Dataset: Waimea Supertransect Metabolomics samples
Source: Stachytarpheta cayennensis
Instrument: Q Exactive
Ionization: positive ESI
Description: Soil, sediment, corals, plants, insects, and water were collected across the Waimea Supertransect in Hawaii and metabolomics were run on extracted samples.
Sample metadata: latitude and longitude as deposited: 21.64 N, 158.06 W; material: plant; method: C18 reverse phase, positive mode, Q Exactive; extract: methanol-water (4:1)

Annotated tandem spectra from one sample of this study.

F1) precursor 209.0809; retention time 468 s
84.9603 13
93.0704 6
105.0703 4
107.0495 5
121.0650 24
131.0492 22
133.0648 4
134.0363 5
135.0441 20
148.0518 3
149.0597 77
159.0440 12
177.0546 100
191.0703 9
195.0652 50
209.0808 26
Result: The ion is C11H13O4+. Estimated probability 1.00.
Annotated peaks: 209.0808: precursor; 195.0652: C10H11O4+ (loss of CH2); 191.0703: C11H11O3+ (loss of H2O); 177.0546: C10H9O3+ (loss of CH4O); 159.0440: C10H7O2+ (loss of CH6O2); 149.0597: C9H9O2+ (loss of C2H4O2); 135.0441: C8H7O2+ (loss of C3H6O2); 131.0492: C9H7O+ (loss of C2H6O3); 121.0650: C8H9O+ (loss of C3H4O3); 107.0495: C7H7O+; 93.0704: C7H9+

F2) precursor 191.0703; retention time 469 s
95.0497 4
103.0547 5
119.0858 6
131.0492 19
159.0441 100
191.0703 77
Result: Level 3: related to the [M+H-H2O]+ ion of Sinapyl alcohol, COc1cc(C=CCO)cc(OC)c1O, with -H2 (-2.0157 Da). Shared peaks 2, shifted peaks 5. That gives C11H11O3+. The link is tentative.
Annotated peaks: 191.0703: precursor; 159.0441: C10H7O2+ (loss of CH4O); 131.0492: C9H7O+ (loss of C2H4O2); 119.0858: C9H11+ (loss of C2O3); 103.0547: C8H7+ (loss of C3H4O3); 95.0497: C6H7O+ (loss of C5H4O2)

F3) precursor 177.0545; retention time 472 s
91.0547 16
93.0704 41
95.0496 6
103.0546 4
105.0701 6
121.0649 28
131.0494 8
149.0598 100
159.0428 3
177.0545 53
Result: The ion is C10H9O3+. Estimated probability 1.00.
Annotated peaks: 177.0545: precursor; 149.0598: C9H9O2+ (loss of CO); 131.0494: C9H7O+ (loss of CH2O2); 121.0649: C8H9O+ (loss of C2O2); 105.0701: C8H9+ (loss of C2O3); 95.0496: C6H7O+ (loss of C4H2O2); 93.0704: C7H9+ (loss of C3O3); 91.0547: C7H7+ (loss of C3H2O3)

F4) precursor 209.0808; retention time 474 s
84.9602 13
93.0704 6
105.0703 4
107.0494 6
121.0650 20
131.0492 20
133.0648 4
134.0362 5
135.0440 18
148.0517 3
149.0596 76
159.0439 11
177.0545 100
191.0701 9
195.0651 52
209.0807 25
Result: The ion is C11H13O4+. Estimated probability 1.00.
Annotated peaks: 209.0807: precursor; 195.0651: C10H11O4+ (loss of CH2); 191.0701: C11H11O3+ (loss of H2O); 177.0545: C10H9O3+ (loss of CH4O); 159.0439: C10H7O2+ (loss of CH6O2); 149.0596: C9H9O2+ (loss of C2H4O2); 135.0440: C8H7O2+ (loss of C3H6O2); 133.0648: C9H9O+ (loss of C2H4O3); 131.0492: C9H7O+ (loss of C2H6O3); 121.0650: C8H9O+ (loss of C3H4O3); 107.0494: C7H7O+; 93.0704: C7H9+

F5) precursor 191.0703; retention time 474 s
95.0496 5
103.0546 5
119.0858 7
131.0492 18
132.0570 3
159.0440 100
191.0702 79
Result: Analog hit: Sinapyl alcohol | COc1cc(C=CCO)cc(OC)c1O | [M+H-H2O]+ | delta -2.0157 | -H2. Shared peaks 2, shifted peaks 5. Ion formula C11H11O3+. Treat the relationship as a lead only.
Annotated peaks: 191.0702: precursor; 159.0440: C10H7O2+ (loss of CH4O); 131.0492: C9H7O+ (loss of C2H4O2); 119.0858: C9H11+ (loss of C2O3); 103.0546: C8H7+ (loss of C3H4O3); 95.0496: C6H7O+ (loss of C5H4O2)

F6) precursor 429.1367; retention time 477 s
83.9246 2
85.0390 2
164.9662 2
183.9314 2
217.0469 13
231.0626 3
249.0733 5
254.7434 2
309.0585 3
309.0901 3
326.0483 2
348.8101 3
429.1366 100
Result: The ion is C17H26NaO11+. Estimated probability 0.95.
Annotated peaks: 429.1366: precursor; 309.0585: C12H14NaO8+; 249.0733: C11H14NaO5+; 231.0626: C11H12NaO4+; 217.0469: C10H10NaO4+; 164.9662: C3HO8+

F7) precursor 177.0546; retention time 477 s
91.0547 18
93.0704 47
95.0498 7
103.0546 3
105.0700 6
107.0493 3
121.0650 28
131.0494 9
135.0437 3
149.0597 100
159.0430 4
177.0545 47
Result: The ion is C10H9O3+. Likely class: Benzofurans. Estimated probability 1.00.
Annotated peaks: 177.0545: precursor; 149.0597: C9H9O2+ (loss of CO); 131.0494: C9H7O+ (loss of CH2O2); 121.0650: C8H9O+ (loss of C2O2); 105.0700: C8H9+ (loss of C2O3); 95.0498: C6H7O+ (loss of C4H2O2); 93.0704: C7H9+ (loss of C3O3); 91.0547: C7H7+ (loss of C3H2O3)

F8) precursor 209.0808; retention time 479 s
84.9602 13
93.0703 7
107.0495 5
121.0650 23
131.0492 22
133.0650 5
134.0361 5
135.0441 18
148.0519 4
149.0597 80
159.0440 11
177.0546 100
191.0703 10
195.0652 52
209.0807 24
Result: The ion is C11H13O4+. Estimated probability 1.00.
Annotated peaks: 209.0807: precursor; 195.0652: C10H11O4+ (loss of CH2); 191.0703: C11H11O3+ (loss of H2O); 177.0546: C10H9O3+ (loss of CH4O); 159.0440: C10H7O2+ (loss of CH6O2); 149.0597: C9H9O2+ (loss of C2H4O2); 135.0441: C8H7O2+ (loss of C3H6O2); 133.0650: C9H9O+ (loss of C2H4O3); 131.0492: C9H7O+ (loss of C2H6O3); 121.0650: C8H9O+ (loss of C3H4O3); 107.0495: C7H7O+; 93.0703: C7H9+

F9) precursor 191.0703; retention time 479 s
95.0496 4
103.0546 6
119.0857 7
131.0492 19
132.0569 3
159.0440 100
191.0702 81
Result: Level 3: related to the [M+H-H2O]+ ion of Sinapyl alcohol, COc1cc(C=CCO)cc(OC)c1O, with -H2 (-2.0157 Da). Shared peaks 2, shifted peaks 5. Ion formula C11H11O3+. Treat the relationship as a lead only.
Annotated peaks: 191.0702: precursor; 159.0440: C10H7O2+ (loss of CH4O); 131.0492: C9H7O+ (loss of C2H4O2); 119.0857: C9H11+ (loss of C2O3); 103.0546: C8H7+ (loss of C3H4O3); 95.0496: C6H7O+ (loss of C5H4O2)

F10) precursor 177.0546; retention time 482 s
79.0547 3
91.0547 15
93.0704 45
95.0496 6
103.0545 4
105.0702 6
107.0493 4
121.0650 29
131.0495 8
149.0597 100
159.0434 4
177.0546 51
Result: The ion is C10H9O3+. Likely class: Benzofurans. Estimated probability 1.00.
Annotated peaks: 177.0546: precursor; 149.0597: C9H9O2+ (loss of CO); 131.0495: C9H7O+ (loss of CH2O2); 121.0650: C8H9O+ (loss of C2O2); 107.0493: C7H7O+ (loss of C3H2O2); 105.0702: C8H9+ (loss of C2O3); 95.0496: C6H7O+ (loss of C4H2O2); 93.0704: C7H9+ (loss of C3O3); 91.0547: C7H7+ (loss of C3H2O3)

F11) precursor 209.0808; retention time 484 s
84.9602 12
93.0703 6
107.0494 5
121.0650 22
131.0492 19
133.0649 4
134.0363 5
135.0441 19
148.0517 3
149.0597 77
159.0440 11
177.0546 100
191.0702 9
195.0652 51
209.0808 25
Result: The ion is C11H13O4+. Estimated probability 1.00.
Annotated peaks: 209.0808: precursor; 195.0652: C10H11O4+ (loss of CH2); 191.0702: C11H11O3+ (loss of H2O); 177.0546: C10H9O3+ (loss of CH4O); 159.0440: C10H7O2+ (loss of CH6O2); 149.0597: C9H9O2+ (loss of C2H4O2); 135.0441: C8H7O2+ (loss of C3H6O2); 133.0649: C9H9O+ (loss of C2H4O3); 131.0492: C9H7O+ (loss of C2H6O3); 121.0650: C8H9O+ (loss of C3H4O3); 107.0494: C7H7O+; 93.0703: C7H9+

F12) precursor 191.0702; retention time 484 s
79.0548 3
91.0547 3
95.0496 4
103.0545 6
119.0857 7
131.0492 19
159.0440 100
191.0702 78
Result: Level 3: related to the [M+H-H2O]+ ion of Sinapyl alcohol, COc1cc(C=CCO)cc(OC)c1O, with -H2 (-2.0157 Da). (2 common, 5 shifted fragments) Ion formula C11H11O3+. The scaffold is a hypothesis.
Annotated peaks: 191.0702: precursor; 159.0440: C10H7O2+ (loss of CH4O); 131.0492: C9H7O+ (loss of C2H4O2); 119.0857: C9H11+ (loss of C2O3); 103.0545: C8H7+ (loss of C3H4O3); 95.0496: C6H7O+ (loss of C5H4O2); 91.0547: C7H7+; 79.0548: C6H7+

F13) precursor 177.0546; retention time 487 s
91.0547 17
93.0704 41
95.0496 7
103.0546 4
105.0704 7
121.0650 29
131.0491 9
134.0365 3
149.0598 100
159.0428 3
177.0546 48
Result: The ion is C10H9O3+. Estimated probability 1.00.
Annotated peaks: 177.0546: precursor; 149.0598: C9H9O2+ (loss of CO); 131.0491: C9H7O+ (loss of CH2O2); 121.0650: C8H9O+ (loss of C2O2); 105.0704: C8H9+ (loss of C2O3); 103.0546: C8H7+ (loss of C2H2O3); 95.0496: C6H7O+ (loss of C4H2O2); 93.0704: C7H9+ (loss of C3O3); 91.0547: C7H7+ (loss of C3H2O3)

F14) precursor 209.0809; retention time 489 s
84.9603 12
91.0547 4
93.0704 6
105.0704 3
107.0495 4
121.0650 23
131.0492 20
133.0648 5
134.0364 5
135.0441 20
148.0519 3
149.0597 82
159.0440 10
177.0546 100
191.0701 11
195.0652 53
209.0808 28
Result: The ion is C11H13O4+. Estimated probability 1.00.
Annotated peaks: 209.0808: precursor; 195.0652: C10H11O4+ (loss of CH2); 191.0701: C11H11O3+ (loss of H2O); 177.0546: C10H9O3+ (loss of CH4O); 159.0440: C10H7O2+ (loss of CH6O2); 149.0597: C9H9O2+ (loss of C2H4O2); 135.0441: C8H7O2+ (loss of C3H6O2); 133.0648: C9H9O+ (loss of C2H4O3); 131.0492: C9H7O+ (loss of C2H6O3); 121.0650: C8H9O+ (loss of C3H4O3); 107.0495: C7H7O+; 93.0704: C7H9+

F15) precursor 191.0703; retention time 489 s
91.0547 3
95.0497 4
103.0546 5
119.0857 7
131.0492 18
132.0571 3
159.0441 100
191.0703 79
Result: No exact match. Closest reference: Sinapyl alcohol, COc1cc(C=CCO)cc(OC)c1O ([M+H-H2O]+ 193.0859), shifted by -2.0157 (-H2). (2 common, 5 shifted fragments) That gives C11H11O3+. Treat the relationship as a lead only.
Annotated peaks: 191.0703: precursor; 159.0441: C10H7O2+ (loss of CH4O); 131.0492: C9H7O+ (loss of C2H4O2); 119.0857: C9H11+ (loss of C2O3); 103.0546: C8H7+ (loss of C3H4O3); 95.0497: C6H7O+ (loss of C5H4O2); 91.0547: C7H7+

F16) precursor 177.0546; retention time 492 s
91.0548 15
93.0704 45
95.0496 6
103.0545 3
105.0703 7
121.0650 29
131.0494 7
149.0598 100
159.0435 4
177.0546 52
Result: The ion is C10H9O3+. Estimated probability 1.00.
Annotated peaks: 177.0546: precursor; 149.0598: C9H9O2+ (loss of CO); 131.0494: C9H7O+ (loss of CH2O2); 121.0650: C8H9O+ (loss of C2O2); 105.0703: C8H9+ (loss of C2O3); 95.0496: C6H7O+ (loss of C4H2O2); 93.0704: C7H9+ (loss of C3O3); 91.0548: C7H7+ (loss of C3H2O3)

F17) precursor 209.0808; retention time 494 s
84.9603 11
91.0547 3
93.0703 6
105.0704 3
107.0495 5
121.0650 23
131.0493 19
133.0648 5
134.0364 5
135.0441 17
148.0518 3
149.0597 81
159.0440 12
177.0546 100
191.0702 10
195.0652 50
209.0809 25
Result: The ion is C11H13O4+. Estimated probability 1.00.
Annotated peaks: 209.0809: precursor; 195.0652: C10H11O4+ (loss of CH2); 191.0702: C11H11O3+ (loss of H2O); 177.0546: C10H9O3+ (loss of CH4O); 159.0440: C10H7O2+ (loss of CH6O2); 149.0597: C9H9O2+ (loss of C2H4O2); 135.0441: C8H7O2+ (loss of C3H6O2); 133.0648: C9H9O+ (loss of C2H4O3); 131.0493: C9H7O+ (loss of C2H6O3); 121.0650: C8H9O+ (loss of C3H4O3); 107.0495: C7H7O+; 93.0703: C7H9+

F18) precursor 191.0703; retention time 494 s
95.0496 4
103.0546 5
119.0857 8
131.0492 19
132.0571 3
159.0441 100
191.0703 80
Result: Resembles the [M+H-H2O]+ spectrum of Sinapyl alcohol (COc1cc(C=CCO)cc(OC)c1O, m/z 193.0859); the precursor differs by -H2. 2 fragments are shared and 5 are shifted. Ion formula C11H11O3+. Treat the relationship as a lead only.
Annotated peaks: 191.0703: precursor; 159.0441: C10H7O2+ (loss of CH4O); 131.0492: C9H7O+ (loss of C2H4O2); 119.0857: C9H11+ (loss of C2O3); 103.0546: C8H7+ (loss of C3H4O3); 95.0496: C6H7O+ (loss of C5H4O2)
